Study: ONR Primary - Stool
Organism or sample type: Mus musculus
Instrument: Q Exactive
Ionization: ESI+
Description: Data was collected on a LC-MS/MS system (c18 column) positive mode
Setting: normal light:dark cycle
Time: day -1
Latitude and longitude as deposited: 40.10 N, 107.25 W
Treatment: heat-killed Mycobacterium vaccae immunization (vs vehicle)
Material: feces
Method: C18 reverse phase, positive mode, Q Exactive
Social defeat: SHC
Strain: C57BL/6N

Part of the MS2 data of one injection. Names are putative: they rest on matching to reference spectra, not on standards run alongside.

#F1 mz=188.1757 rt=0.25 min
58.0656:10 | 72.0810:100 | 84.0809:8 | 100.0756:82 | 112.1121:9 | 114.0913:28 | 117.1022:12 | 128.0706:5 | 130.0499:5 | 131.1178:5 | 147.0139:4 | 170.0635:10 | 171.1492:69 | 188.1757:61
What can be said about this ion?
N8-Acetylspermidine, CC(=O)NCCCCNCCCN; C9H21N3O, [M+H]+. No standard was run. Likely class: Carboximidic acids and derivatives. (p = 0.93).
Structure candidates for C9H21N3O [M+H]+, most likely first: N8-Acetylspermidine, CC(=O)NCCCCNCCCN (0.93); not listed (0.07)
Fragment ions: m/z 188.1757 precursor; m/z 171.1492 C9H19N2O+ (loss of NH3); m/z 131.1178 C6H15N2O+ (*NCCCCNC(C)=O); m/z 117.1022 C5H13N2O+ (loss of C4H9N); m/z 114.0913 C6H12NO+ (*CCCCNC(C)=O); m/z 112.1121 C7H14N+ (loss of C2H8N2O); m/z 100.0756 C5H10NO+ (*CCCNC(C)=O); m/z 84.0809 C5H10N+ (loss of C4H12N2O); m/z 72.0810 C4H10N+ (loss of C5H12N2O); m/z 58.0656 C3H8N+ (loss of C6H14N2O)

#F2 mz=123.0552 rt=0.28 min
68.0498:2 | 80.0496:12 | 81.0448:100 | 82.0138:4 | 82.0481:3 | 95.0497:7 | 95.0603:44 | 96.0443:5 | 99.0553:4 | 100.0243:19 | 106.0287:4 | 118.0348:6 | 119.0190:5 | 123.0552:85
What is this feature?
Ion formula C6H7N2O+; adduct and structure open. (p = 1.00).
Fragment ions: m/z 123.0552 precursor; m/z 96.0443 C5H6NO+ (loss of HCN); m/z 95.0603 C5H7N2+ (loss of CO); m/z 81.0448 C4H5N2+ (loss of C2H2O); m/z 80.0496 C5H6N+ (loss of HNCO)

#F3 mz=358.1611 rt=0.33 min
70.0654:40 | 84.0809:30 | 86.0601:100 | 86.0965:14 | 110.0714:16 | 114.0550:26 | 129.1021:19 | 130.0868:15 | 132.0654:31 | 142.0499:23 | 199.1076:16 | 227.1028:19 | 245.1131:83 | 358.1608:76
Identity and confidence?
Ion C15H24N3O7+, likely [M+H]+ of C15H23N3O7; structure open. Likely class: Carboxylic acids and derivatives. (p = 0.98).
Structure candidates for C15H23N3O7 [M+H]+, most likely first: O=C(O)C1CC(O)CN1C(=O)C1CC(O)CN1C(=O)C1CC(O)CN1 (0.23); CCC(=O)NCC(=O)N1CC(O)CC1C(=O)N1CC(O)CC1C(=O)O (in silico) (0.04); not listed (0.73)
Fragment ions: m/z 358.1608 precursor; m/z 245.1131 C10H17N2O5+ (loss of C5H7NO2); m/z 227.1028 C10H15N2O4+ (loss of C5H9NO3); m/z 199.1076 C9H15N2O3+ (loss of C6H9NO4); m/z 142.0499 C6H8NO3+; m/z 132.0654 C5H10NO3+; m/z 130.0868 C6H12NO2+; m/z 129.1021 C6H13N2O+; m/z 114.0550 C5H8NO2+; m/z 110.0714 C5H8N3+; m/z 86.0965 C5H12N+; m/z 86.0601 C4H8NO+; m/z 84.0809 C5H10N+; m/z 70.0654 C4H8N+

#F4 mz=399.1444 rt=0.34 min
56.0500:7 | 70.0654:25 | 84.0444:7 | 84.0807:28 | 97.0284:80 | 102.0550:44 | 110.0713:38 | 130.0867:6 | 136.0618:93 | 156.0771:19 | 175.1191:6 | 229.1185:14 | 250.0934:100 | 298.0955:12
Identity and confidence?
[M]+ of C15H23N6O5S: S-adenosyl-L-methionine, C[S+](CCC(N)C(=O)O)CC1OC(n2cnc3c(N)ncnc32)C(O)C1O, or an isomer much like it. Likely class: 5'-deoxyribonucleosides. (p = 0.90).
Structure candidates for C15H23N6O5S [M+H]+, most likely first: S-adenosyl-L-methionine, C[S+](CCC(N)C(=O)O)CC1OC(n2cnc3c(N)ncnc32)C(O)C1O (0.30); not listed (0.70)
Fragment ions: m/z 298.0955 C11H16N5O3S+ (loss of C4H7NO2); m/z 250.0934 C10H12N5O3+ (loss of C5H11NO2S); m/z 229.1185 C10H17N2O4+ (loss of C5H6N4OS); m/z 175.1191 C6H15N4O2+; m/z 156.0771 C6H10N3O2+; m/z 136.0618 C5H6N5+; m/z 130.0867 C6H12NO2+; m/z 110.0713 C5H8N3+; m/z 102.0550 C4H8NO2+; m/z 97.0284 C5H5O2+; m/z 84.0807 C5H10N+; m/z 84.0444 C4H6NO+; m/z 70.0654 C4H8N+; m/z 56.0500 C3H6N+

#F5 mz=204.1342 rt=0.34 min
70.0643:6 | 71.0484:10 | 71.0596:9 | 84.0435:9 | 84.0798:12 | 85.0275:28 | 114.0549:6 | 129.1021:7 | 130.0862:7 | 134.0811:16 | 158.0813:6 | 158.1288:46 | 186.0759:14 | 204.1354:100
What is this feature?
Ion C8H18N3O3+, likely [M+H]+ of C8H17N3O3; structure open. (p = 0.94).
Structure candidates for C8H17N3O3 [M+H]+, most likely first: CN=C(NC)NCCCC(O)C(=O)O (in silico) (0.19); not listed (0.81)
Fragment ions: m/z 204.1354 precursor; m/z 158.1288 C7H16N3O+ (loss of CH2O2); m/z 158.0813 C7H12NO3+ (loss of CH6N2); m/z 134.0811 C5H12NO3+ (loss of C3H6N2); m/z 130.0862 C6H12NO2+ (loss of C2H6N2O); m/z 129.1021 C6H13N2O+ (loss of C2H5NO2); m/z 114.0549 C5H8NO2+ (loss of C3H10N2O); m/z 85.0275 C4H5O2+ (loss of C4H13N3O); m/z 84.0798 C5H10N+ (loss of C3H8N2O3); m/z 84.0435 C4H6NO+ (loss of C4H12N2O2); m/z 71.0596 C3H7N2+ (loss of C5H11NO3); m/z 71.0484 C4H7O+ (loss of C4H11N3O2); m/z 70.0643 C4H8N+ (loss of C4H10N2O3)

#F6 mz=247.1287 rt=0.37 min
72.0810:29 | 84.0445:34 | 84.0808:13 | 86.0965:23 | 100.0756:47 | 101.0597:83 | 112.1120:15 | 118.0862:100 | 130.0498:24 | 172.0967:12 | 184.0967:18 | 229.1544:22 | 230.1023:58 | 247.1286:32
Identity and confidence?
Ion C10H19N2O5+, likely [M+H]+ of C10H18N2O5; structure open. Likely class: Carboxylic acids and derivatives. (p = 0.97).
Structure candidates for C10H18N2O5 [M+H]+, most likely first: 2-(5-aminopentanoylamino)pentanedioic acid, NCCCCC(=O)NC(CCC(=O)O)C(=O)O (0.16); gamma-glutamylvaline, CC(C)C(NC(=O)CCC(N)C(=O)O)C(=O)O (0.08); not listed (0.76)
Fragment ions: m/z 247.1286 precursor; m/z 230.1023 C10H16NO5+ (loss of NH3); m/z 184.0967 C9H14NO3+ (loss of CH5NO2); m/z 172.0967 C8H14NO3+ (loss of C2H5NO2); m/z 130.0498 C5H8NO3+ (loss of C5H11NO2); m/z 118.0862 C5H12NO2+ (loss of C5H7NO3); m/z 112.1120 C7H14N+ (loss of C3H5NO5); m/z 101.0597 C5H9O2+ (loss of C5H10N2O3); m/z 100.0756 C5H10NO+ (loss of C5H9NO4); m/z 86.0965 C5H12N+ (loss of C5H7NO5); m/z 84.0808 C5H10N+ (loss of C5H9NO5); m/z 84.0445 C4H6NO+ (loss of C6H13NO4); m/z 72.0810 C4H10N+ (loss of C6H9NO5)

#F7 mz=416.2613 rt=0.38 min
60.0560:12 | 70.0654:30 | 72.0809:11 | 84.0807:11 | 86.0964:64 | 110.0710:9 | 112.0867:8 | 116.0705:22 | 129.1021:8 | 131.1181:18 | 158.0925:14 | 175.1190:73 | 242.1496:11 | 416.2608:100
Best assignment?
Ion formula C17H34N7O5+; adduct and structure open. Likely class: Polypeptides. (p = 0.99).
Fragment ions: m/z 416.2608 precursor; m/z 242.1496 C11H20N3O3+ (loss of C6H14N4O2); m/z 175.1190 C6H15N4O2+; m/z 158.0925 C6H12N3O2+; m/z 131.1181 C6H15N2O+; m/z 129.1021 C6H13N2O+; m/z 116.0705 C5H10NO2+; m/z 112.0867 C5H10N3+; m/z 110.0710 C5H8N3+; m/z 86.0964 C5H12N+; m/z 84.0807 C5H10N+; m/z 72.0809 C4H10N+; m/z 70.0654 C4H8N+

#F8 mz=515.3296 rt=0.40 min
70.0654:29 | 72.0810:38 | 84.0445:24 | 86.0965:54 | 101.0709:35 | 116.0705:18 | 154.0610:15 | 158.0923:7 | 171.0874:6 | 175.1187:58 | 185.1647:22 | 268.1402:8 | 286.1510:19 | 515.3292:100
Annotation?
Ion C22H43N8O6+, likely [M+H]+ of C22H42N8O6; structure open. Likely class: Polypeptides. (p = 0.98).
Fragment ions: m/z 515.3292 precursor; m/z 286.1510 C11H20N5O4+; m/z 268.1402 C11H18N5O3+; m/z 185.1647 C10H21N2O+; m/z 175.1187 C6H15N4O2+; m/z 171.0874 C6H11N4O2+; m/z 158.0923 C6H12N3O2+; m/z 154.0610 C6H8N3O2+; m/z 116.0705 C5H10NO2+; m/z 101.0709 C4H9N2O+; m/z 86.0965 C5H12N+; m/z 84.0445 C4H6NO+; m/z 72.0810 C4H10N+; m/z 70.0654 C4H8N+

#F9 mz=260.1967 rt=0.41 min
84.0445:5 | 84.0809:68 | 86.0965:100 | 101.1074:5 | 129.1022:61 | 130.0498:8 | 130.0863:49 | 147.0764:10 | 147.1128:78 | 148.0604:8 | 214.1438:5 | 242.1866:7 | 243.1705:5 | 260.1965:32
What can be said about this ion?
Ion C12H26N3O3+, likely [M+H]+ of C12H25N3O3; structure open. Likely class: Carboxylic acids and derivatives. (p = 0.97).
Structure candidates for C12H25N3O3 [M+H]+, most likely first: leucyllysine, CC(C)CC(N)C(=O)NC(CCCCN)C(=O)O (0.13); isoleucyl-lysine, CCC(C)C(N)C(=O)NC(CCCCN)C(=O)O (0.04); not listed (0.83)
Fragment ions: m/z 260.1965 precursor; m/z 243.1705 C12H23N2O3+ (loss of NH3); m/z 242.1866 C12H24N3O2+ (loss of H2O); m/z 214.1438 C11H20NO3+ (loss of CH6N2); m/z 147.1128 C6H15N2O2+ (loss of C6H11NO); m/z 147.0764 C5H11N2O3+ (loss of C7H15N); m/z 130.0863 C6H12NO2+ (loss of C6H14N2O); m/z 130.0498 C5H8NO3+ (loss of C7H18N2); m/z 129.1022 C6H13N2O+ (loss of C6H13NO2); m/z 101.1074 C5H13N2+ (loss of C7H13NO3); m/z 86.0965 C5H12N+ (loss of C7H14N2O3); m/z 84.0809 C5H10N+ (loss of C7H16N2O3); m/z 84.0445 C4H6NO+ (loss of C8H20N2O2)

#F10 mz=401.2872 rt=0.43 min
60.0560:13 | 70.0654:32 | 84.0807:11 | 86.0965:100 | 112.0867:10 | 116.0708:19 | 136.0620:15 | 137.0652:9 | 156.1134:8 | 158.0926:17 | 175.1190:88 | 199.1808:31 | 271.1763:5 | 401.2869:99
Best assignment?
Neutral formula C18H36N6O4 ([M+H]+); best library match leucylisoleucylarginine, SMILES CCC(C)C(NC(=O)C(N)CC(C)C)C(=O)NC(CCCN=C(N)N)C(=O)O. Alternative with the same formula: leucylleucylarginine (CC(C)CC(N)C(=O)NC(CC(C)C)C(=O)NC(CCCN=C(N)N)C(=O)O). Belongs to Polypeptides.
Fragment ions: m/z 401.2869 precursor; m/z 271.1763 C12H23N4O3+ (loss of C6H14N2O); m/z 199.1808 C11H23N2O+; m/z 175.1190 C6H15N4O2+; m/z 158.0926 C6H12N3O2+; m/z 156.1134 C7H14N3O+; m/z 136.0620 C5H6N5+; m/z 116.0708 C5H10NO2+; m/z 112.0867 C5H10N3+; m/z 86.0965 C5H12N+; m/z 84.0807 C5H10N+; m/z 70.0654 C4H8N+

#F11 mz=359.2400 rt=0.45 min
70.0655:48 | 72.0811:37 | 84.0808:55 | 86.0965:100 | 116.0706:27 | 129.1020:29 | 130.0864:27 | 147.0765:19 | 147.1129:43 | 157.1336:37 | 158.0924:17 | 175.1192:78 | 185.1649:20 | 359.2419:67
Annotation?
Level 3: related to the [M+H]+ ion of leucylisoleucylarginine, CCC(C)C(NC(=O)C(N)CC(C)C)C(=O)NC(CCCN=C(N)N)C(=O)O, with -C3H6 (-42.0470 Da). Ion C15H31N6O4+, neutral C15H30N6O4. The link is tentative.
Fragment ions: m/z 359.2419 precursor; m/z 175.1192 C6H15N4O2+ (loss of C9H16N2O2); m/z 158.0924 C6H12N3O2+; m/z 157.1336 C8H17N2O+; m/z 147.1129 C6H15N2O2+; m/z 130.0864 C6H12NO2+; m/z 129.1020 C6H13N2O+; m/z 116.0706 C5H10NO2+; m/z 86.0965 C5H12N+; m/z 84.0808 C5H10N+; m/z 72.0811 C4H10N+; m/z 70.0655 C4H8N+

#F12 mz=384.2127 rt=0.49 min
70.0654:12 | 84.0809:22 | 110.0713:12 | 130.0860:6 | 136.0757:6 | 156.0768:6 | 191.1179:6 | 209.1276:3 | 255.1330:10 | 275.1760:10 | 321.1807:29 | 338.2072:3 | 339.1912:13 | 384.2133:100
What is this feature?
Ion C18H30N3O6+, likely [M+H]+ of C18H29N3O6; structure open. Likely class: Carboxylic acids and derivatives. (p = 0.95).
Fragment ions: m/z 384.2133 precursor; m/z 339.1912 C17H27N2O5+ (loss of CH3NO); m/z 338.2072 C17H28N3O4+ (loss of CH2O2); m/z 321.1807 C17H25N2O4+ (loss of CH5NO2); m/z 275.1760 C16H23N2O2+ (loss of C2H7NO4); m/z 255.1330 C12H19N2O4+ (loss of C6H11NO2); m/z 209.1276 C11H17N2O2+ (loss of C7H13NO4); m/z 191.1179 C11H15N2O+ (loss of C7H15NO5); m/z 156.0768 C6H10N3O2+; m/z 136.0757 C8H10NO+; m/z 130.0860 C6H12NO2+; m/z 110.0713 C5H8N3+; m/z 84.0809 C5H10N+; m/z 70.0654 C4H8N+

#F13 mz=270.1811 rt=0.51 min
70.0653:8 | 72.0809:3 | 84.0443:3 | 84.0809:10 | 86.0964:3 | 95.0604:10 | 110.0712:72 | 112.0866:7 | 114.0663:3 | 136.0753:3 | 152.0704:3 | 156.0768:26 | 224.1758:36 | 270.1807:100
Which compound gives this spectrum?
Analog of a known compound (CCCCCCCCC(=O)NC(Cc1c[nH]cn1)C(=O)O); mass difference -26.0157, -C2H2. So [M+H]+ of C13H23N3O3. Suggests C2H2 fewer. The link is tentative.
Fragment ions: m/z 270.1807 precursor; m/z 224.1758 C12H22N3O+ (loss of CH2O2); m/z 156.0768 C6H10N3O2+ (loss of C7H14O); m/z 136.0753 C8H10NO+ (loss of C5H14N2O2); m/z 112.0866 C5H10N3+ (loss of C8H14O3); m/z 110.0712 C5H8N3+ (loss of C8H16O3); m/z 95.0604 C5H7N2+ (loss of C8H17NO3); m/z 86.0964 C5H12N+ (loss of C8H12N2O3); m/z 84.0809 C5H10N+ (loss of C8H14N2O3); m/z 84.0443 C4H6NO+ (loss of C9H18N2O2); m/z 72.0809 C4H10N+ (loss of C9H14N2O3); m/z 70.0653 C4H8N+

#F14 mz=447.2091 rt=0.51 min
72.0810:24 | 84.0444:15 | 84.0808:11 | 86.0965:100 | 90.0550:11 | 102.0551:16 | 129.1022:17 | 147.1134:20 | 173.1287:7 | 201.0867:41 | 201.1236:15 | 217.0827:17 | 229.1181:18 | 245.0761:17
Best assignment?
Ion C18H31N4O9+, likely [M+H]+ of C18H30N4O9; structure open. Likely class: Polypeptides. (p = 0.97).
Structure candidates for C18H30N4O9 [M+H]+, most likely first: CCC(C)C(N)C(=O)NC(CC(=O)O)C(=O)NC(CCC(=O)O)C(=O)NC(C)C(=O)O (in silico) (0.15); not listed (0.85)
Fragment ions: m/z 245.0761 C9H13N2O6+; m/z 229.1181 C10H17N2O4+; m/z 217.0827 C8H13N2O5+; m/z 201.1236 C9H17N2O3+; m/z 201.0867 C8H13N2O4+; m/z 173.1287 C8H17N2O2+; m/z 147.1134 C6H15N2O2+; m/z 129.1022 C6H13N2O+; m/z 102.0551 C4H8NO2+; m/z 90.0550 C3H8NO2+; m/z 86.0965 C5H12N+; m/z 84.0808 C5H10N+; m/z 84.0444 C4H6NO+; m/z 72.0810 C4H10N+

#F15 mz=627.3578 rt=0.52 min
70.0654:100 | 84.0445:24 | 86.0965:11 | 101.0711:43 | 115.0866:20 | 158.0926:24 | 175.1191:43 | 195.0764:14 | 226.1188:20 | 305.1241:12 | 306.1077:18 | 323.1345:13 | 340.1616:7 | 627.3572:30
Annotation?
Ion C26H47N10O8+, likely [M+H]+ of C26H46N10O8; structure open. Likely class: Polypeptides. (p = 0.98).
Fragment ions: m/z 627.3572 precursor; m/z 323.1345 C14H19N4O5+; m/z 306.1077 C14H16N3O5+; m/z 226.1188 C10H16N3O3+; m/z 195.0764 C9H11N2O3+; m/z 175.1191 C6H15N4O2+; m/z 158.0926 C6H12N3O2+; m/z 115.0866 C5H11N2O+; m/z 101.0711 C4H9N2O+; m/z 86.0965 C5H12N+; m/z 84.0445 C4H6NO+; m/z 70.0654 C4H8N+

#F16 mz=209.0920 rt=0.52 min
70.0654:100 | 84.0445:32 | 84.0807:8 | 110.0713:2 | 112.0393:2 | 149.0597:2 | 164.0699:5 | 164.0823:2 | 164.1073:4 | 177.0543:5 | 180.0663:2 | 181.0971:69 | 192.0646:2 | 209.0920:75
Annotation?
Ion formula C10H13N2O3+; adduct and structure open. (p = 0.98).
Structure candidates, most likely first: 1,7-diazatricyclo[7.3.0.03,7]dodecane-2,6,8-trione, O=C1C2CCC(=O)N2C(=O)C2CCCN12 as [M+H]+ (0.25); Cyclo(Pro-Glu), O=C(O)CCC1NC(=O)C2CCCN2C1=O as [M+H-H2O]+ (0.06); PyroGlu-Pro, O=C1CCC(C(=O)N2CCCC2C(=O)O)N1 as [M+H-H2O]+ (0.03); not listed (0.66)
Fragment ions: m/z 209.0920 precursor; m/z 181.0971 C9H13N2O2+ (loss of CO); m/z 164.0699 C9H10NO2+ (loss of CH3NO); m/z 84.0807 C5H10N+ (loss of C5H3NO3); m/z 84.0445 C4H6NO+ (loss of C6H7NO2); m/z 70.0654 C4H8N+ (loss of C6H5NO3)

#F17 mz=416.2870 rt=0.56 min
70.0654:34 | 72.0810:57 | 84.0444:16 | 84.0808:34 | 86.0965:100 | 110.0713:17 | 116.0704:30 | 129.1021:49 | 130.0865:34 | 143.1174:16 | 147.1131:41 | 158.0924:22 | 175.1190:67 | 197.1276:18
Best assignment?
Ion C19H38N5O5+, likely [M+H]+ of C19H37N5O5; structure open. Likely class: Polypeptides. (p = 0.95).
Fragment ions: m/z 197.1276 C10H17N2O2+; m/z 175.1190 C6H15N4O2+; m/z 158.0924 C6H12N3O2+; m/z 147.1131 C6H15N2O2+; m/z 143.1174 C7H15N2O+; m/z 130.0865 C6H12NO2+; m/z 129.1021 C6H13N2O+; m/z 116.0704 C5H10NO2+; m/z 110.0713 C5H8N3+; m/z 86.0965 C5H12N+; m/z 84.0808 C5H10N+; m/z 84.0444 C4H6NO+; m/z 72.0810 C4H10N+; m/z 70.0654 C4H8N+

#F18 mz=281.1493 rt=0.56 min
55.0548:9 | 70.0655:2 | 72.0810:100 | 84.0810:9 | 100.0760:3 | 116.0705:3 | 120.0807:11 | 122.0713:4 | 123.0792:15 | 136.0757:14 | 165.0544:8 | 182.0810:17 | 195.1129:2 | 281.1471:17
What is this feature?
Formula C14H20N2O4, ion [M+H]+. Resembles Val-Tyr (CC(C)C(N)C(=O)NC(Cc1ccc(O)cc1)C(=O)O) but not peak for peak; possibly an isomer. Belongs to Organic acids and derivatives > Carboxylic acids and derivatives.
Fragment ions: m/z 281.1471 precursor; m/z 182.0810 C9H12NO3+ (loss of C5H9NO); m/z 165.0544 C9H9O3+ (loss of C5H12N2O); m/z 136.0757 C8H10NO+ (loss of C6H11NO3); m/z 72.0810 C4H10N+; m/z 55.0548 C4H7+

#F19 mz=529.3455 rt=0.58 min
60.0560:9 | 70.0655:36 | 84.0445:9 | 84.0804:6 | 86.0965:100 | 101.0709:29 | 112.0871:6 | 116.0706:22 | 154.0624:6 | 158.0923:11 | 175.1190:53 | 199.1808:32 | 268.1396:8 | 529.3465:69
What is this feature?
Ion C23H45N8O6+, likely [M+H]+ of C23H44N8O6; structure open. Likely class: Polypeptides. (p = 0.95).
Fragment ions: m/z 529.3465 precursor; m/z 268.1396 C11H18N5O3+; m/z 199.1808 C11H23N2O+; m/z 175.1190 C6H15N4O2+; m/z 158.0923 C6H12N3O2+; m/z 116.0706 C5H10NO2+; m/z 112.0871 C5H10N3+; m/z 101.0709 C4H9N2O+; m/z 86.0965 C5H12N+; m/z 84.0804 C5H10N+; m/z 84.0445 C4H6NO+; m/z 70.0655 C4H8N+

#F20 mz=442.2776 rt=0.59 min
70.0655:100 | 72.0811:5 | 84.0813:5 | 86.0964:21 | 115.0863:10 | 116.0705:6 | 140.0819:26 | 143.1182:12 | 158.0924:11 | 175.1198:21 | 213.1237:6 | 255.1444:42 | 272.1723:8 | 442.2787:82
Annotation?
Ion C19H36N7O5+, likely [M+H]+ of C19H35N7O5; structure open. Likely class: Polypeptides. (p = 0.98).
Fragment ions: m/z 442.2787 precursor; m/z 272.1723 C11H22N5O3+ (loss of C8H14N2O2); m/z 255.1444 C11H19N4O3+ (loss of C8H17N3O2); m/z 213.1237 C10H17N2O3+; m/z 175.1198 C6H15N4O2+; m/z 158.0924 C6H12N3O2+; m/z 143.1182 C7H15N2O+; m/z 140.0819 C6H10N3O+; m/z 116.0705 C5H10NO2+; m/z 115.0863 C5H11N2O+; m/z 86.0964 C5H12N+; m/z 84.0813 C5H10N+; m/z 72.0811 C4H10N+; m/z 70.0655 C4H8N+

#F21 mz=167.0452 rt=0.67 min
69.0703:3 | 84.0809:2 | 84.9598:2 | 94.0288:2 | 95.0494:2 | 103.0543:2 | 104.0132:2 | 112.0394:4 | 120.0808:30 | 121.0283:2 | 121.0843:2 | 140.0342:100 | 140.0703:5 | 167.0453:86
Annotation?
Ion C7H7N2O3+, likely [M+H]+ of C7H6N2O3; structure open. Likely class: Pyridines and derivatives. (p = 0.99).
Fragment ions: m/z 167.0453 precursor; m/z 140.0342 C6H6NO3+ (loss of HCN); m/z 112.0394 C5H6NO2+ (loss of C2HNO)

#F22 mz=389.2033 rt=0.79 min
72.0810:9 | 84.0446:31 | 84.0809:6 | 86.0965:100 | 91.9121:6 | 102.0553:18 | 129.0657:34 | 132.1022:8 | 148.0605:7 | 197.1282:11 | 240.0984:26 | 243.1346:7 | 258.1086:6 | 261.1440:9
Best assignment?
Ion C16H29N4O7+, likely [M+H]+ of C16H28N4O7; structure open. (p = 0.91).
Structure candidates for C16H28N4O7 [M+H]+, most likely first: Gln-Glu-Ile, CCC(C)C(NC(=O)C(CCC(=O)O)NC(=O)C(N)CCC(N)=O)C(=O)O (0.06); Glu-Gln-Ile, CCC(C)C(NC(=O)C(CCC(N)=O)NC(=O)C(N)CCC(=O)O)C(=O)O (0.04); not listed (0.90)
Fragment ions: m/z 261.1440 C11H21N2O5+ (loss of C5H8N2O2); m/z 258.1086 C10H16N3O5+ (loss of C6H13NO2); m/z 243.1346 C11H19N2O4+ (loss of C5H10N2O3); m/z 240.0984 C10H14N3O4+ (loss of C6H15NO3); m/z 197.1282 C10H17N2O2+ (loss of C6H12N2O5); m/z 148.0605 C5H10NO4+; m/z 132.1022 C6H14NO2+; m/z 129.0657 C5H9N2O2+; m/z 102.0553 C4H8NO2+; m/z 86.0965 C5H12N+; m/z 84.0809 C5H10N+; m/z 84.0446 C4H6NO+; m/z 72.0810 C4H10N+

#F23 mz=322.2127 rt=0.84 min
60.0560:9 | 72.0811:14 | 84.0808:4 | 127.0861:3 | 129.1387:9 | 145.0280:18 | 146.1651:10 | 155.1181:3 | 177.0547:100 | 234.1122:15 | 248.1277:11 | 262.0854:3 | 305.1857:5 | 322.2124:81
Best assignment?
Ion C17H28N3O3+, likely [M+H]+ of C17H27N3O3; structure open. (p = 0.95).
Structure candidates for C17H27N3O3 [M+H]+, most likely first: COc1cc(C=CC(=O)NCCCNCCCCN)ccc1O (in silico) (0.18); COc1cc(C=CC(=O)NCCCCNCCCN)ccc1O (0.16); not listed (0.66)
Fragment ions: m/z 322.2124 precursor; m/z 305.1857 C17H25N2O3+ (loss of NH3); m/z 248.1277 C14H18NO3+ (loss of C3H10N2); m/z 234.1122 C13H16NO3+ (loss of C4H12N2); m/z 177.0547 C10H9O3+ (loss of C7H19N3); m/z 146.1651 C7H20N3+ (loss of C10H8O3); m/z 145.0280 C9H5O2+ (loss of C8H23N3O); m/z 129.1387 C7H17N2+ (loss of C10H11NO3); m/z 72.0811 C4H10N+

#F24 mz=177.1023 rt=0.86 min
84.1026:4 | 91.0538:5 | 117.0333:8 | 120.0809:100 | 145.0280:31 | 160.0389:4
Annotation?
Ion formula C10H13N2O+; adduct and structure open. (p = 0.96).
Structure candidates for C10H12N2O [M+H]+, most likely first: 2-amino-1-(2,3-dihydroindol-1-yl)ethanone, NCC(=O)N1CCc2ccccc21 (0.12); not listed (0.88)
Fragment ions: m/z 120.0809 C8H10N+ (loss of C2H3NO); m/z 117.0333 C8H5O+ (loss of C2H8N2); m/z 91.0538 C7H7+ (loss of C3H6N2O)

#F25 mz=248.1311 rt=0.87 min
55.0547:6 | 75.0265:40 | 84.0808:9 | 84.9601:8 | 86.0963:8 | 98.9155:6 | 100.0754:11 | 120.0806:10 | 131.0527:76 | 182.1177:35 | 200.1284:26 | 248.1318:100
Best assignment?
Ion C11H22NO3S+; neutral C11H21NO3S, RDBE 2; structure open.
Fragment ions: m/z 248.1318 precursor; m/z 200.1284 C10H18NO3+ (loss of CH4S); m/z 182.1177 C10H16NO2+ (loss of CH6OS); m/z 131.0527 C6H11OS+ (loss of C5H11NO2); m/z 120.0806 C8H10N+ (loss of C3H12O3S); m/z 100.0754 C5H10NO+ (loss of C6H12O2S); m/z 86.0963 C5H12N+ (loss of C6H10O3S); m/z 84.0808 C5H10N+ (loss of C6H12O3S); m/z 75.0265 C3H7S+ (loss of C8H15NO3); m/z 55.0547 C4H7+ (loss of C7H15NO3S)

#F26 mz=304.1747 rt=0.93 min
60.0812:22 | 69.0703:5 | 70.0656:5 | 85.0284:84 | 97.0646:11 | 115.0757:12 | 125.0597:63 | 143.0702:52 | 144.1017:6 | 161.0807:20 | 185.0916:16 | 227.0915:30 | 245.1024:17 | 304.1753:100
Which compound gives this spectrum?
Lipid: CAR 7:1;O2 (C14H25NO6, [M+H]+).
Fragment ions: m/z 304.1753 precursor; m/z 245.1024 C11H17O6+ (loss of C3H9N); m/z 227.0915 C11H15O5+ (loss of C3H11NO); m/z 161.0807 C7H13O4+ (loss of C7H13NO2); m/z 144.1017 C7H14NO2+ (loss of C7H12O4); m/z 143.0702 C7H11O3+ (loss of C7H15NO3); m/z 125.0597 C7H9O2+ (loss of C7H17NO4); m/z 115.0757 C6H11O2+ (loss of C8H15NO4); m/z 97.0646 C6H9O+; m/z 85.0284 C4H5O2+; m/z 70.0656 C4H8N+; m/z 69.0703 C5H9+; m/z 60.0812 C3H10N+

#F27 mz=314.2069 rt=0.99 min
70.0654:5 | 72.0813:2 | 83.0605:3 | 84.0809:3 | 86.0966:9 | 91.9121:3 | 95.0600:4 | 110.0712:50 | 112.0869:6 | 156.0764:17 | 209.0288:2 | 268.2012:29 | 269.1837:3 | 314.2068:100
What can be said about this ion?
Ion formula C15H28N3O4+; adduct and structure open. (p = 0.99).
Fragment ions: m/z 314.2068 precursor; m/z 268.2012 C14H26N3O2+ (loss of CH2O2); m/z 156.0764 C6H10N3O2+ (loss of C9H18O2); m/z 112.0869 C5H10N3+; m/z 110.0712 C5H8N3+; m/z 95.0600 C5H7N2+; m/z 86.0966 C5H12N+; m/z 84.0809 C5H10N+; m/z 83.0605 C4H7N2+; m/z 72.0813 C4H10N+; m/z 70.0654 C4H8N+

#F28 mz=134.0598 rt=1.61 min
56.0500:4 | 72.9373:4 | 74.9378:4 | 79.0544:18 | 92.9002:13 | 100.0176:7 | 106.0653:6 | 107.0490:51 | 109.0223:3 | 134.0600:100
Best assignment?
Ion formula C8H8NO+; adduct and structure open. (p = 1.00).
Fragment ions: m/z 134.0600 precursor; m/z 107.0490 C7H7O+ (loss of HCN); m/z 106.0653 C7H8N+ (loss of CO); m/z 79.0544 C6H7+ (loss of C2HNO)

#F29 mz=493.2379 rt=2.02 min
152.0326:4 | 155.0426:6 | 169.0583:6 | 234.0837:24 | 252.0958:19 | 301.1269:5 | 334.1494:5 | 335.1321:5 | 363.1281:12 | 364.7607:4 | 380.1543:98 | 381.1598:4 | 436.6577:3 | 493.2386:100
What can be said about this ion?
Ion C20H34N6NaO7+, likely [M+Na]+ of C20H34N6O7; structure open. (p = 0.91).
Structure candidates for C20H34N6O7 [M+Na]+, most likely first: CCC(C)C(NC(=O)C(CCC(N)=O)NC(=O)C1CCCN1C(=O)C(N)CC(N)=O)C(=O)O (in silico) (0.10); not listed (0.90)
Fragment ions: m/z 493.2386 precursor; m/z 380.1543 C14H23N5NaO6+ (loss of C6H11NO); m/z 363.1281 C14H20N4NaO6+ (loss of C6H14N2O); m/z 334.1494 C13H21N5NaO4+ (loss of C7H13NO3); m/z 252.0958 C9H15N3NaO4+; m/z 234.0837 C6H12N5O5+; m/z 169.0583 C5H10N2NaO3+; m/z 155.0426 C4H8N2NaO3+

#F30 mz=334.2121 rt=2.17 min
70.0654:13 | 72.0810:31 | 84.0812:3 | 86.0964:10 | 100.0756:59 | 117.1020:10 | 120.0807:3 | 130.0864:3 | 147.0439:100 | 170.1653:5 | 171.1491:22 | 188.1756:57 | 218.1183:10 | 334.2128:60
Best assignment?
Ion C18H28N3O3+, likely [M+H]+ of C18H27N3O3; structure open. Likely class: Cinnamic acids and derivatives. (p = 0.98).
Structure candidates for C18H27N3O3 [M+H]+, most likely first: CC(=O)NCCCNCCCCNC(=O)C=Cc1ccc(O)cc1 (in silico) (0.19); not listed (0.81)
Fragment ions: m/z 334.2128 precursor; m/z 218.1183 C13H16NO2+ (loss of C5H12N2O); m/z 188.1756 C9H22N3O+ (loss of C9H6O2); m/z 171.1491 C9H19N2O+ (loss of C9H9NO2); m/z 170.1653 C9H20N3+ (loss of C9H8O3); m/z 147.0439 C9H7O2+ (loss of C9H21N3O); m/z 117.1020 C5H13N2O+; m/z 100.0756 C5H10NO+; m/z 86.0964 C5H12N+; m/z 72.0810 C4H10N+; m/z 70.0654 C4H8N+

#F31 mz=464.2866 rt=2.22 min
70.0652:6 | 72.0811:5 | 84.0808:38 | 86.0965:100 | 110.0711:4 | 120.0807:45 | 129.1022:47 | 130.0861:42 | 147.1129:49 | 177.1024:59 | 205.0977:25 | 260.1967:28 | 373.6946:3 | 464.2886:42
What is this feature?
Ion C23H38N5O5+, likely [M+H]+ of C23H37N5O5; structure open. Likely class: Polypeptides. (p = 0.99).
Structure candidates for C23H37N5O5 [M+H]+, most likely first: CC(C)CC(NC(=O)C(Cc1ccccc1)NC(=O)CN)C(=O)NC(CCCCN)C(=O)O (in silico) (0.19); not listed (0.81)
Fragment ions: m/z 464.2886 precursor; m/z 260.1967 C12H26N3O3+; m/z 205.0977 C11H13N2O2+; m/z 177.1024 C10H13N2O+; m/z 147.1129 C6H15N2O2+; m/z 130.0861 C6H12NO2+; m/z 129.1022 C6H13N2O+; m/z 120.0807 C8H10N+; m/z 110.0711 C5H8N3+; m/z 86.0965 C5H12N+; m/z 84.0808 C5H10N+; m/z 72.0811 C4H10N+; m/z 70.0652 C4H8N+

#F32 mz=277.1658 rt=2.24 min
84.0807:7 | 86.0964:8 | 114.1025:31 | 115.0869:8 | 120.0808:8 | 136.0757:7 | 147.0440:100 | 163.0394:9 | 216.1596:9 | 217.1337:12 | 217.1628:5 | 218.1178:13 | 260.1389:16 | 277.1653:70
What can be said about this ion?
Tentative: Coumaroyl agmatine (C14H20N4O2, [M+H]+), NC(N)=NCCCCNC(=O)C=Cc1ccc(O)cc1, or a close isomer. Class: Phenylpropanoids and polyketides > Cinnamic acids and derivatives.
Fragment ions: m/z 277.1653 precursor; m/z 260.1389 C14H18N3O2+ (loss of NH3); m/z 218.1178 C13H16NO2+ (loss of CH5N3); m/z 217.1337 C13H17N2O+ (loss of CH4N2O); m/z 147.0440 C9H7O2+ (loss of C5H14N4); m/z 115.0869 C5H11N2O+ (loss of C9H10N2O); m/z 114.1025 C5H12N3+ (loss of C9H9NO2)

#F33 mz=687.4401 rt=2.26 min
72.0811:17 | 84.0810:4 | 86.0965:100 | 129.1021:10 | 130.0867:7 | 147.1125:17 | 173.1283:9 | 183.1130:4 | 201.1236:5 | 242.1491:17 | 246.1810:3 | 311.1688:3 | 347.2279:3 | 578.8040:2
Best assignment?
Ion formula C31H59N8O9+; adduct and structure open. Likely class: Carboxylic acids and derivatives. (p = 0.92).
Fragment ions: m/z 242.1491 C11H20N3O3+; m/z 201.1236 C9H17N2O3+; m/z 173.1283 C8H17N2O2+; m/z 147.1125 C6H15N2O2+; m/z 130.0867 C6H12NO2+; m/z 129.1021 C6H13N2O+; m/z 86.0965 C5H12N+; m/z 72.0811 C4H10N+
